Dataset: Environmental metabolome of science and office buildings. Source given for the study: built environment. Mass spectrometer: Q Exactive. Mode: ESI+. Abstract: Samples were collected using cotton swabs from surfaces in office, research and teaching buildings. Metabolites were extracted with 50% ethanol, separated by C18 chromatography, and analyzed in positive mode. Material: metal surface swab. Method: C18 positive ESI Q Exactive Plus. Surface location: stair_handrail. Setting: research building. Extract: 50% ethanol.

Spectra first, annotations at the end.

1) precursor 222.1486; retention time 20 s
strong (>30%): 91.0541 [C7H7+] 104.1069 [C5H14NO+] 222.1486 [precursor]
medium (5-30%): 61.0398 87.0440 [C4H7O2+] 130.0862 [C6H12NO2+ loss of C7H8] 136.1120 [C9H14N+ loss of C4H6O2] 164.9201
weak (<5%): 73.0284 [C3H5O2+] 158.9721
2) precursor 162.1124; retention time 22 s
strong (>30%): 74.0600 [C3H8NO+ loss of C4H8O2] 120.0654 [C4H10NO3+ loss of C3H6] 162.1122 [precursor]
medium (5-30%): 70.0651 [C4H8N+ loss of C3H8O3] 84.0443 [C4H6NO+ loss of C3H10O2] 102.0549 [C4H8NO2+ loss of C3H8O] 103.0389 [C4H7O3+ loss of C3H9N] 105.0334 130.0497 144.0654
3) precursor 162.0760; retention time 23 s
strong (>30%): 74.0600 [C3H8NO+ loss of C3H4O3] 102.0549 [C4H8NO2+ loss of C2H4O2] 105.0334 120.0654 [C4H10NO3+ loss of C2H2O]
medium (5-30%): 56.0497 [C3H6N+] 84.0443 [C4H6NO+ loss of C2H6O3] 116.0705 [C5H10NO2+ loss of CH2O2] 130.0497 [C5H8NO3+ loss of CH4O] 144.0653 [C6H10NO3+ loss of H2O] 162.0760 [precursor]
4) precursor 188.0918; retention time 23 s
strong (>30%): 61.0398 84.0443 [C4H6NO+] 86.0599 [C4H8NO+] 87.0440 [C4H7O2+] 115.0389 [C5H7O3+ loss of C3H7NO] 128.0705 [C6H10NO2+ loss of C2H4O2] 142.0498 [C6H8NO3+ loss of C2H6O] 188.0911 [precursor]
medium (5-30%): 114.0549 [C5H8NO2+ loss of C3H6O2] 142.0861 [C7H12NO2+ loss of CH2O2]
5) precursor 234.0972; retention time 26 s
strong (>30%): 61.0398 86.0599 [C4H8NO+] 101.0596 [C5H9O2+] 106.0498 [C3H8NO3+] 113.9636 129.0545 [C6H9O3+] 131.9742 198.0758 [C9H12NO4+ loss of 2 H2O] 216.0864 [C9H14NO5+ loss of H2O]
medium (5-30%): 112.0755 [C6H10NO+]

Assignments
1 (222.1486): Composition C13H20NO2+; not identified further.
Candidates for C13H19NO2 [M]+, with the chance of each: 4-[benzyl(dimethyl)azaniumyl]butanoate, C[N+](C)(CCCC(=O)[O-])Cc1ccccc1 0.10; not listed 0.90
2 (162.1124): Composition C7H16NO3+; not identified further. Confidence 0.99.
3 (162.0760): Likely formula C6H11NO4 ([M+H]+, ion C6H12NO4+). Likely class: Carboxylic acids and derivatives. Confidence 0.96.
4 (188.0918): Composition C8H14NO4+; not identified further. Confidence 1.00.
5 (234.0972): Likely formula C9H15NO6 ([M+H]+, ion C9H16NO6+). Confidence 0.97.
Candidates for C9H15NO6 [M+H]+, with the chance of each: 6-[[(1S)-1-carboxy-2-hydroxyethyl]amino]-6-oxohexanoic acid, O=C(O)CCCCC(=O)NC(CO)C(=O)O (in silico) 0.13; not listed 0.87
